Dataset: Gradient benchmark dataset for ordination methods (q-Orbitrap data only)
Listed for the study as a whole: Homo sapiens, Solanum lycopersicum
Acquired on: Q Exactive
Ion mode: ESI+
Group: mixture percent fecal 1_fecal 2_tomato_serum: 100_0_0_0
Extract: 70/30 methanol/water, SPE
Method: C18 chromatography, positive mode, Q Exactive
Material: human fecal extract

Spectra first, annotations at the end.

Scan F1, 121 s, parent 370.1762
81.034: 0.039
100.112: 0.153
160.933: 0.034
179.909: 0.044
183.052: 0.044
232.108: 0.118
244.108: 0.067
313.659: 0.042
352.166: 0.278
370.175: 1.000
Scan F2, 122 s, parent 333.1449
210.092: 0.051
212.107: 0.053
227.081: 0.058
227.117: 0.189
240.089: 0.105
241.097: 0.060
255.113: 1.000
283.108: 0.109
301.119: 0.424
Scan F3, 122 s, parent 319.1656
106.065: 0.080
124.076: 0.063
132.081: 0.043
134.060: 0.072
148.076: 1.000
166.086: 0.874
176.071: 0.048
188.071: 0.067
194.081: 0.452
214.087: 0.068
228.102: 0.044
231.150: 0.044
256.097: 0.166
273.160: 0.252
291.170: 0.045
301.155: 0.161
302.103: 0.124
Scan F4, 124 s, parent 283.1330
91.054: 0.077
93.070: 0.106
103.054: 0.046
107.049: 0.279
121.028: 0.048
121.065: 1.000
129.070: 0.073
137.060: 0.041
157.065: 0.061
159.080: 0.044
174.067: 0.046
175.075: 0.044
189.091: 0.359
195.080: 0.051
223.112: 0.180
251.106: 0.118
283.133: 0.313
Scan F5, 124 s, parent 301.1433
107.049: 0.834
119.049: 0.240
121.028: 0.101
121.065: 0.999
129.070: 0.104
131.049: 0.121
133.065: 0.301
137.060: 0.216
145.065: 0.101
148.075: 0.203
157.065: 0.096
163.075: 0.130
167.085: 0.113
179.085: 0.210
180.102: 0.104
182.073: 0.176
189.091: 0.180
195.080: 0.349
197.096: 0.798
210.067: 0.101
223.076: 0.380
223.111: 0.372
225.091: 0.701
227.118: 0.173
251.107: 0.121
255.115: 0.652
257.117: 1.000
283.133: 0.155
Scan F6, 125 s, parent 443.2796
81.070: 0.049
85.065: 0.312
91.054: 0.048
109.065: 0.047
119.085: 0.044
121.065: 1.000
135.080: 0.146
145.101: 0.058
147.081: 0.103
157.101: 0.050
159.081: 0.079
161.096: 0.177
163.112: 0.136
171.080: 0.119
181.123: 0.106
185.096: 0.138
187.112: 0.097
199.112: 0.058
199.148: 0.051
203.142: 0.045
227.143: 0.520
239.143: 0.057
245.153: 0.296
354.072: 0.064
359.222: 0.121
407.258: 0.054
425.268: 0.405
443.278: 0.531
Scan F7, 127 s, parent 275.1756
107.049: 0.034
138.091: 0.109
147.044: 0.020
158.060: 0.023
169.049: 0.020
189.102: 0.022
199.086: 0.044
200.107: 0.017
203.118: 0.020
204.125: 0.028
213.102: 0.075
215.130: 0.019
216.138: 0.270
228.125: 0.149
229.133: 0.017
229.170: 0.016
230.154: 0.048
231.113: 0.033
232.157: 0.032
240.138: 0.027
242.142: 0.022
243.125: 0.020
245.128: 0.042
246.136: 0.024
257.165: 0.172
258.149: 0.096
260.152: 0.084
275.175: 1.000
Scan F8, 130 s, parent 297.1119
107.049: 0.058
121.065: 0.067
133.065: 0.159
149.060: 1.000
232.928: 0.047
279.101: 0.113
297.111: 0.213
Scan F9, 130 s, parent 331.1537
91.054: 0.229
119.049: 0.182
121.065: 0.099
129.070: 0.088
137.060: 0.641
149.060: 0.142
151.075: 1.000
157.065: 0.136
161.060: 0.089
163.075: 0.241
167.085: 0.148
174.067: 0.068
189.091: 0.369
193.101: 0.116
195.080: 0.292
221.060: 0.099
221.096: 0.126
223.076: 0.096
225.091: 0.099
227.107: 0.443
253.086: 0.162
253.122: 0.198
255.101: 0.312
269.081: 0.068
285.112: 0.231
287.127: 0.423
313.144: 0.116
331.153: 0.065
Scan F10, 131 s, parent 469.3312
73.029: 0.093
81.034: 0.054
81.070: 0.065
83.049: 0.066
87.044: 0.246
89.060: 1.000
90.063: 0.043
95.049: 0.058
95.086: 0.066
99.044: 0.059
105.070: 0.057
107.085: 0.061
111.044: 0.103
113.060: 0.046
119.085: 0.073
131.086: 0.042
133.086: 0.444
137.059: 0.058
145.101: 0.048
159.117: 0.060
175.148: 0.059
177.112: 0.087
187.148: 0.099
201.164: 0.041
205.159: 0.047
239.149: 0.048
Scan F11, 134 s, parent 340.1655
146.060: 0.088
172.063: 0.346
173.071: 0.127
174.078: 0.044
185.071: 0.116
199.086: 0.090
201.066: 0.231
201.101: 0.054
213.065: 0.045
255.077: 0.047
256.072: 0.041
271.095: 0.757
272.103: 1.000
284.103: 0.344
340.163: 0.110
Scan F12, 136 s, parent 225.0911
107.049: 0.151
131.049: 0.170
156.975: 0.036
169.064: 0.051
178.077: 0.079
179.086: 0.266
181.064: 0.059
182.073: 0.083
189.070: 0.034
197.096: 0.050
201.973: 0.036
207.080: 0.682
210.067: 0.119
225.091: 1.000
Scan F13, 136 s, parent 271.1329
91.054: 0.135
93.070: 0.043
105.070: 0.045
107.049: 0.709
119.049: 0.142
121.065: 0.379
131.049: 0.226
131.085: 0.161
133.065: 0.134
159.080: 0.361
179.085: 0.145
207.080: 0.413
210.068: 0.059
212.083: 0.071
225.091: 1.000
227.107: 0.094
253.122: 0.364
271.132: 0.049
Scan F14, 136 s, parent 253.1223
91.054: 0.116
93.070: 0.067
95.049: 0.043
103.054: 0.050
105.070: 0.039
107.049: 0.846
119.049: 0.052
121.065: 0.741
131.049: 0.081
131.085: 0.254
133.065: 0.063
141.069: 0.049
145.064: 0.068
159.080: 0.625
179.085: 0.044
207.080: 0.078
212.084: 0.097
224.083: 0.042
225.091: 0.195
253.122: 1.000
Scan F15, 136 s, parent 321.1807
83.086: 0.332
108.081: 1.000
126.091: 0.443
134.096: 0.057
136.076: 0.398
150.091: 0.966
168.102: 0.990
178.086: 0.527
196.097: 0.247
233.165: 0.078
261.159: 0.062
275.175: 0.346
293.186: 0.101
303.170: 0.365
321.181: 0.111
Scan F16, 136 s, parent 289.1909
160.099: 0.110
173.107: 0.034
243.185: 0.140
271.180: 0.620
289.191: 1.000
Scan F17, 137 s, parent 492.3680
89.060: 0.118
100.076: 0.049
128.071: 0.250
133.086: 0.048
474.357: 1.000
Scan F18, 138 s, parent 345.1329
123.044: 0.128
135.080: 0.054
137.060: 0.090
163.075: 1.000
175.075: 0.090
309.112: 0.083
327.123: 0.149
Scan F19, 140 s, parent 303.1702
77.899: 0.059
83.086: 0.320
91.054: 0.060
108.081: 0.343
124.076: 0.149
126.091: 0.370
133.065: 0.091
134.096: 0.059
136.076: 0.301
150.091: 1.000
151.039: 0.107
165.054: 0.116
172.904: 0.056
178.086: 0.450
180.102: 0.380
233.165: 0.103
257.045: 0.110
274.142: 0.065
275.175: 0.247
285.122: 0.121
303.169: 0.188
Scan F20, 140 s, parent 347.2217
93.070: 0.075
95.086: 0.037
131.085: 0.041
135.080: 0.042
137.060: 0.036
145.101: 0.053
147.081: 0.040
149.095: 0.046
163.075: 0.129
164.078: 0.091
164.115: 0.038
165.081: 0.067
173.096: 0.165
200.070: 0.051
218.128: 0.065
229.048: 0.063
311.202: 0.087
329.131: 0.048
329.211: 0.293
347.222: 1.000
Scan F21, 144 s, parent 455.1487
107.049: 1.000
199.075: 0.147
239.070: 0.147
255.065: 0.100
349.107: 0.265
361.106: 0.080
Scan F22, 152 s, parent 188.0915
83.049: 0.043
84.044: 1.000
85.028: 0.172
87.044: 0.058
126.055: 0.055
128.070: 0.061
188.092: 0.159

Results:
F1 (370.1762): Ion C20H24N3O4+, likely [M+H]+ of C20H23N3O4; structure open.
Annotated peaks: m/z 370.175 precursor; m/z 352.166 C20H22N3O3+ (loss of H2O); m/z 244.108 C13H14N3O2+; m/z 232.108 C12H14N3O2+; m/z 183.052 C8H9NO4+•; m/z 100.112 C6H14N+; m/z 81.034 C5H5O+
F2 (333.1449): Ion C17H21N2O5+, likely [M+H]+ of C17H20N2O5; structure open.
Annotated peaks: m/z 301.119 C16H17N2O4+ (loss of CH4O); m/z 283.108 C16H15N2O3+ (loss of CH6O2); m/z 255.113 C15H15N2O2+ (loss of C2H6O3); m/z 241.097 C14H13N2O2+ (loss of C3H8O3); m/z 240.089 C14H12N2O2+•; m/z 227.117 C14H15N2O+; m/z 227.081 C13H11N2O2+; m/z 212.107 C14H14NO+; m/z 210.092 C14H12NO+
F3 (319.1656): Ion C17H23N2O4+, likely [M+H]+ of C17H22N2O4; structure open.
Annotated peaks: m/z 301.155 C17H21N2O3+ (loss of H2O); m/z 291.170 C16H23N2O3+ (loss of CO); m/z 273.160 C16H21N2O2+ (loss of CH2O2); m/z 256.097 C15H14NO3+ (loss of C2H9NO); m/z 231.150 C14H19N2O+ (loss of C3H4O3); m/z 228.102 C14H14NO2+ (loss of C3H9NO2); m/z 214.087 C13H12NO2+; m/z 194.081 C10H12NO3+; m/z 188.071 C11H10NO2+; m/z 176.071 C10H10NO2+; m/z 166.086 C9H12NO2+; m/z 148.076 C9H10NO+; m/z 134.060 C8H8NO+; m/z 132.081 C9H10N+; m/z 124.076 C7H10NO+; m/z 106.065 C7H8N+
F4 (283.1330): Ion formula C18H19O3+; adduct and structure open.
Annotated peaks: m/z 283.133 precursor; m/z 251.106 C17H15O2+ (loss of CH4O); m/z 223.112 C16H15O+ (loss of C2H4O2); m/z 195.080 C14H11O+ (loss of C4H8O2); m/z 189.091 C12H13O2+ (loss of C6H6O); m/z 175.075 C11H11O2+; m/z 159.080 C11H11O+; m/z 157.065 C11H9O+; m/z 137.060 C8H9O2+; m/z 129.070 C10H9+; m/z 121.065 C8H9O+; m/z 121.028 C7H5O2+; m/z 107.049 C7H7O+; m/z 103.054 C8H7+; m/z 93.070 C7H9+; m/z 91.054 C7H7+
F5 (301.1433): Ion formula C18H21O4+; adduct and structure open.
Annotated peaks: m/z 283.133 C18H19O3+ (loss of H2O); m/z 257.117 C16H17O3+ (loss of C2H4O); m/z 251.107 C17H15O2+ (loss of CH6O2); m/z 225.091 C15H13O2+ (loss of C3H8O2); m/z 223.111 C16H15O+ (loss of C2H6O3); m/z 223.076 C15H11O2+ (loss of C3H10O2); m/z 210.067 C14H10O2+•; m/z 197.096 C14H13O+; m/z 195.080 C14H11O+; m/z 189.091 C12H13O2+; m/z 182.073 C13H10O+•; m/z 179.085 C14H11+; m/z 167.085 C13H11+; m/z 163.075 C10H11O2+; m/z 157.065 C11H9O+; m/z 145.065 C10H9O+; m/z 137.060 C8H9O2+; m/z 133.065 C9H9O+; m/z 131.049 C9H7O+; m/z 129.070 C10H9+; m/z 121.065 C8H9O+; m/z 121.028 C7H5O2+; m/z 119.049 C8H7O+; m/z 107.049 C7H7O+
F6 (443.2796): Best ion formula, uncertain: C27H39O5+.
Annotated peaks: m/z 443.278 precursor; m/z 425.268 C27H37O4+ (loss of H2O); m/z 407.258 C27H35O3+ (loss of 2 H2O); m/z 359.222 C22H31O4+ (loss of C5H8O); m/z 245.153 C16H21O2+; m/z 239.143 C17H19O+; m/z 227.143 C16H19O+; m/z 203.142 C14H19O+; m/z 199.148 C15H19+; m/z 199.112 C14H15O+; m/z 187.112 C13H15O+; m/z 185.096 C13H13O+; m/z 181.123 C11H17O2+; m/z 171.080 C12H11O+; m/z 163.112 C11H15O+; m/z 161.096 C11H13O+; m/z 159.081 C11H11O+; m/z 157.101 C12H13+; m/z 147.081 C10H11O+; m/z 145.101 C11H13+; m/z 135.080 C9H11O+; m/z 121.065 C8H9O+; m/z 119.085 C9H11+; m/z 109.065 C7H9O+; m/z 91.054 C7H7+; m/z 85.065 C5H9O+; m/z 81.070 C6H9+
F7 (275.1756): Ion formula C16H23N2O2+; adduct and structure open.
Annotated peaks: m/z 275.175 precursor; m/z 260.152 C15H20N2O2+•; m/z 258.149 C16H20NO2+ (loss of NH3); m/z 257.165 C16H21N2O+ (loss of H2O); m/z 245.128 C14H17N2O2+ (loss of C2H6); m/z 240.138 C16H18NO+ (loss of H2O + NH3); m/z 232.157 C14H20N2O+•; m/z 231.113 C13H15N2O2+ (loss of C3H8); m/z 230.154 C15H20NO+ (loss of CH3NO); m/z 229.170 C15H21N2+ (loss of CH2O2); m/z 229.133 C14H17N2O+ (loss of C2H6O); m/z 228.125 C14H16N2O+•; m/z 216.138 C14H18NO+ (loss of C2H5NO); m/z 213.102 C13H13N2O+ (loss of C3H10O); m/z 204.125 C12H16N2O+•; m/z 203.118 C12H15N2O+ (loss of C4H8O); m/z 200.107 C13H14NO+ (loss of C3H9NO); m/z 189.102 C11H13N2O+ (loss of C5H10O); m/z 158.060 C10H8NO+; m/z 147.044 C9H7O2+; m/z 138.091 C8H12NO+; m/z 107.049 C7H7O+
F8 (297.1119): Ion formula C18H17O4+; adduct and structure open.
Annotated peaks: m/z 297.111 precursor; m/z 279.101 C18H15O3+ (loss of H2O); m/z 149.060 C9H9O2+; m/z 133.065 C9H9O+; m/z 121.065 C8H9O+; m/z 107.049 C7H7O+
F9 (331.1537): Ion formula C19H23O5+; adduct and structure open.
Annotated peaks: m/z 331.153 precursor; m/z 287.127 C17H19O4+ (loss of C2H4O); m/z 285.112 C17H17O4+ (loss of C2H6O); m/z 269.081 C16H13O4+ (loss of C3H10O); m/z 255.101 C16H15O3+ (loss of C3H8O2); m/z 253.122 C17H17O2+ (loss of C2H6O3); m/z 253.086 C16H13O3+ (loss of C3H10O2); m/z 227.107 C15H15O2+; m/z 225.091 C15H13O2+; m/z 221.096 C16H13O+; m/z 195.080 C14H11O+; m/z 193.101 C15H13+; m/z 189.091 C12H13O2+; m/z 167.085 C13H11+; m/z 163.075 C10H11O2+; m/z 161.060 C10H9O2+; m/z 157.065 C11H9O+; m/z 151.075 C9H11O2+; m/z 149.060 C9H9O2+; m/z 137.060 C8H9O2+; m/z 129.070 C10H9+; m/z 121.065 C8H9O+; m/z 119.049 C8H7O+; m/z 91.054 C7H7+
F10 (469.3312): Ion formula C30H45O4+; adduct and structure open.
Annotated peaks: m/z 205.159 C14H21O+; m/z 201.164 C15H21+; m/z 187.148 C14H19+; m/z 175.148 C13H19+; m/z 159.117 C12H15+; m/z 145.101 C11H13+; m/z 137.059 C8H9O2+; m/z 131.086 C10H11+; m/z 119.085 C9H11+; m/z 113.060 C6H9O2+; m/z 111.044 C6H7O2+; m/z 107.085 C8H11+; m/z 105.070 C8H9+; m/z 99.044 C5H7O2+; m/z 95.086 C7H11+; m/z 95.049 C6H7O+; m/z 87.044 C4H7O2+; m/z 83.049 C5H7O+; m/z 81.070 C6H9+; m/z 81.034 C5H5O+; m/z 73.029 C3H5O2+
F11 (340.1655): Ion C19H22N3O3+, likely [M+H]+ of C19H21N3O3; structure open.
Annotated peaks: m/z 340.163 precursor; m/z 284.103 C15H14N3O3+ (loss of C4H8); m/z 272.103 C14H14N3O3+ (loss of C5H8); m/z 271.095 C14H13N3O3+•; m/z 256.072 C13H10N3O3+ (loss of C6H12); m/z 255.077 C14H11N2O3+ (loss of C5H11N); m/z 213.065 C12H9N2O2+; m/z 201.101 C12H13N2O+; m/z 201.066 C11H9N2O2+; m/z 199.086 C12H11N2O+; m/z 185.071 C11H9N2O+; m/z 173.071 C10H9N2O+; m/z 172.063 C10H8N2O+•; m/z 146.060 C9H8NO+
Possible structures for C19H21N3O3 [M+H]+ (probability): 5% C=CC(C)(C)c1[nH]c2c(O)cccc2c1C=C1NC(=O)C(C)NC1=O (in silico); 5% C=CC(C)(C)c1[nH]c2cc(O)ccc2c1C=C1NC(=O)C(C)NC1=O (in silico); 90% not listed
F12 (225.0911): Ion formula C15H13O2+; adduct and structure open.
Annotated peaks: m/z 225.091 precursor; m/z 210.067 C14H10O2+•; m/z 207.080 C15H11O+ (loss of H2O); m/z 197.096 C14H13O+ (loss of CO); m/z 189.070 C15H9+ (loss of 2 H2O); m/z 182.073 C13H10O+•; m/z 181.064 C13H9O+ (loss of C2H4O); m/z 179.086 C14H11+ (loss of CH2O2); m/z 178.077 C14H10+•; m/z 169.064 C12H9O+ (loss of C3H4O); m/z 131.049 C9H7O+ (loss of C6H6O); m/z 107.049 C7H7O+
F13 (271.1329): Ion formula C17H19O3+; adduct and structure open.
Annotated peaks: m/z 271.132 precursor; m/z 253.122 C17H17O2+ (loss of H2O); m/z 227.107 C15H15O2+ (loss of C2H4O); m/z 225.091 C15H13O2+ (loss of C2H6O); m/z 207.080 C15H11O+ (loss of C2H8O2); m/z 179.085 C14H11+ (loss of C3H8O3); m/z 159.080 C11H11O+; m/z 133.065 C9H9O+; m/z 131.085 C10H11+; m/z 131.049 C9H7O+; m/z 121.065 C8H9O+; m/z 119.049 C8H7O+; m/z 107.049 C7H7O+; m/z 105.070 C8H9+; m/z 93.070 C7H9+; m/z 91.054 C7H7+
F14 (253.1223): Ion formula C17H17O2+; adduct and structure open. Possibly an in-source product of F13.
Annotated peaks: m/z 253.122 precursor; m/z 225.091 C15H13O2+ (loss of C2H4); m/z 212.084 C14H12O2+•; m/z 207.080 C15H11O+ (loss of C2H6O); m/z 179.085 C14H11+ (loss of C3H6O2); m/z 159.080 C11H11O+ (loss of C6H6O); m/z 145.064 C10H9O+; m/z 141.069 C11H9+; m/z 133.065 C9H9O+; m/z 131.085 C10H11+; m/z 131.049 C9H7O+; m/z 121.065 C8H9O+; m/z 119.049 C8H7O+; m/z 107.049 C7H7O+; m/z 105.070 C8H9+; m/z 103.054 C8H7+; m/z 95.049 C6H7O+; m/z 93.070 C7H9+; m/z 91.054 C7H7+
F15 (321.1807): Ion C17H25N2O4+, likely [M+H]+ of C17H24N2O4; structure open.
Annotated peaks: m/z 321.181 precursor; m/z 303.170 C17H23N2O3+ (loss of H2O); m/z 293.186 C16H25N2O3+ (loss of CO); m/z 275.175 C16H23N2O2+ (loss of CH2O2); m/z 261.159 C15H21N2O2+ (loss of C2H4O2); m/z 233.165 C14H21N2O+ (loss of C3H4O3); m/z 196.097 C10H14NO3+; m/z 178.086 C10H12NO2+; m/z 168.102 C9H14NO2+; m/z 150.091 C9H12NO+; m/z 136.076 C8H10NO+; m/z 134.096 C9H12N+; m/z 126.091 C7H12NO+; m/z 108.081 C7H10N+; m/z 83.086 C6H11+
F16 (289.1909): Ion C17H25N2O2+, likely [M+H]+ of C17H24N2O2; structure open.
Annotated peaks: m/z 289.191 precursor; m/z 271.180 C17H23N2O+ (loss of H2O); m/z 243.185 C16H23N2+ (loss of CH2O2); m/z 173.107 C11H13N2+; m/z 160.099 C10H12N2+•
Possible structures for C17H24N2O2 [M+H]+ (probability): 12% Cc1cc2nc(CCCCCCCC(=O)O)[nH]c2cc1C (in silico); 88% not listed
F17 (492.3680): Ion C29H50NO5+, likely [M+H]+ of C29H49NO5; structure open. Likely class: Steroids and steroid derivatives.
Annotated peaks: m/z 474.357 C29H48NO4+ (loss of H2O); m/z 128.071 C6H10NO2+; m/z 100.076 C5H10NO+
F18 (345.1329): Ion C19H21O6+, likely [M+H]+ of C19H20O6; structure open.
Annotated peaks: m/z 327.123 C19H19O5+ (loss of H2O); m/z 309.112 C19H17O4+ (loss of 2 H2O); m/z 175.075 C11H11O2+; m/z 163.075 C10H11O2+; m/z 137.060 C8H9O2+; m/z 135.080 C9H11O+; m/z 123.044 C7H7O2+
F19 (303.1702): Ion formula C17H23N2O3+; adduct and structure open.
Annotated peaks: m/z 303.169 precursor; m/z 275.175 C16H23N2O2+ (loss of CO); m/z 233.165 C14H21N2O+ (loss of C3H2O2); m/z 180.102 C10H14NO2+; m/z 178.086 C10H12NO2+; m/z 165.054 C9H9O3+; m/z 151.039 C8H7O3+; m/z 150.091 C9H12NO+; m/z 136.076 C8H10NO+; m/z 134.096 C9H12N+; m/z 133.065 C9H9O+; m/z 126.091 C7H12NO+; m/z 124.076 C7H10NO+; m/z 108.081 C7H10N+; m/z 91.054 C7H7+; m/z 83.086 C6H11+
F20 (347.2217): Ion formula C21H31O4+; adduct and structure open.
Annotated peaks: m/z 347.222 precursor; m/z 329.211 C21H29O3+ (loss of H2O); m/z 173.096 C12H13O+; m/z 163.075 C10H11O2+; m/z 147.081 C10H11O+; m/z 145.101 C11H13+; m/z 137.060 C8H9O2+; m/z 135.080 C9H11O+; m/z 131.085 C10H11+; m/z 95.086 C7H11+; m/z 93.070 C7H9+
Possible structures (probability): 23% Tetrahydrocortisone, CC12CCC(O)CC1CCC1C2C(=O)CC2(C)C1CCC2(O)C(=O)CO as [M+H-H2O]+; 10% Cannabitriol, CCCCCc1cc(O)c2c(c1)OC(C)(C)C1=C2C(O)C(C)(O)CC1 as [M+H]+; 5% UNII-5TTW07O3PA, CC12CCC(=O)C=C1CCC1C2C(=O)CC2(C)C(C(O)CO)CCC12 as [M+H]+; 62% not listed
F21 (455.1487): Level 3: C28H22O6 | [M+H]+ | epsilon-viniferin or isomer | Oc1ccc(C=Cc2cc(O)cc3c2C(c2cc(O)cc(O)c2)C(c2ccc(O)cc2)O3)cc1 Ambiguous: Pallidol (Oc1ccc(C2c3c(O)cc(O)cc3C3C(c4ccc(O)cc4)c4c(O)cc(O)cc4C23)cc1) fits too.
Annotated peaks: m/z 361.106 C22H17O5+ (loss of C6H6O); m/z 349.107 C21H17O5+; m/z 255.065 C15H11O4+; m/z 239.070 C15H11O3+; m/z 199.075 C13H11O2+; m/z 107.049 C7H7O+
F22 (188.0915): Ion formula C8H14NO4+; adduct and structure open.
Annotated peaks: m/z 188.092 precursor; m/z 128.070 C6H10NO2+ (loss of C2H4O2); m/z 126.055 C6H8NO2+ (loss of C2H6O2); m/z 87.044 C4H7O2+; m/z 85.028 C4H5O2+; m/z 84.044 C4H6NO+; m/z 83.049 C5H7O+
